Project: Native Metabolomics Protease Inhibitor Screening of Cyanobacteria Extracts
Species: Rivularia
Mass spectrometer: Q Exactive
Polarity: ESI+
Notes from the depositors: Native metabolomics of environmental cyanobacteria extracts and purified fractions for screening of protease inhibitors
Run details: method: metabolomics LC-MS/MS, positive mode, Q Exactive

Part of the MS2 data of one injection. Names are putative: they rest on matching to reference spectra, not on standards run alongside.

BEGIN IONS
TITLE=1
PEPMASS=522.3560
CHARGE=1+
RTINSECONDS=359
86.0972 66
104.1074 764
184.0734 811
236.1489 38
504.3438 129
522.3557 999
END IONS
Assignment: Fragments are those of a lysophosphatidylcholine. Mass fits LPC 18:1, C26H52NO7P, as [M+H]+.
Fragment ions: 86.0972 C5H12N+; 104.1074 C5H14NO+; 184.0734 C5H15NO4P+; 504.3438 C26H51NO6P+ (loss of H2O); 522.3557 C26H53NO7P+ (precursor)

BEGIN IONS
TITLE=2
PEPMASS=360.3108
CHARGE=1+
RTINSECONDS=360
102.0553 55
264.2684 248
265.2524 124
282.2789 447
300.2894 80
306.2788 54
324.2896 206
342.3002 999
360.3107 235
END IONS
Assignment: C20H41NO4, seen as [M+H]+: Cer 20:0;O3. Only the total of carbons and double bonds is known. (ceramide).
Fragment ions: 102.0553 C4H8NO2+; 264.2684 C18H34N+ (loss of C2H8O4); 265.2524 C18H33O+ (loss of C2H9NO3); 282.2789 C18H36NO+ (loss of C2H6O3); 300.2894 C18H38NO2+ (loss of C2H4O2); 306.2788 C20H36NO+ (loss of 3 H2O); 324.2896 C20H38NO2+ (loss of 2 H2O); 342.3002 C20H40NO3+ (loss of H2O); 360.3107 C20H42NO4+ (precursor)

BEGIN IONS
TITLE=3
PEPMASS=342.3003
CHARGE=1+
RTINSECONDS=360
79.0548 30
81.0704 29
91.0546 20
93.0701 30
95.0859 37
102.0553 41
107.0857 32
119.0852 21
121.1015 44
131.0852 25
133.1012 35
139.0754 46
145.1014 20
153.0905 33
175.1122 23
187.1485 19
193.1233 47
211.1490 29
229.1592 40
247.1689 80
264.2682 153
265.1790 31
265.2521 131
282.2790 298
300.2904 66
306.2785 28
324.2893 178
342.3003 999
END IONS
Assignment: The ion is C20H40NO3+. Confidence 0.99.
Fragment ions: 79.0548 C6H7+; 81.0704 C6H9+; 91.0546 C7H7+; 93.0701 C7H9+; 95.0859 C7H11+; 102.0553 C4H8NO2+; 107.0857 C8H11+; 119.0852 C9H11+; 121.1015 C9H13+; 131.0852 C10H11+; 133.1012 C10H13+; 139.0754 C8H11O2+; 145.1014 C11H13+ (loss of C9H27NO3); 175.1122 C12H15O+ (loss of C8H25NO2); 187.1485 C14H19+ (loss of C6H21NO3); 264.2682 C18H34N+ (loss of C2H6O3); 265.2521 C18H33O+ (loss of C2H7NO2); 282.2790 C18H36NO+ (loss of C2H4O2); 300.2904 C18H38NO2+ (loss of C2H2O); 306.2785 C20H36NO+ (loss of 2 H2O); 324.2893 C20H38NO2+ (loss of H2O); 342.3003 C20H40NO3+ (precursor)
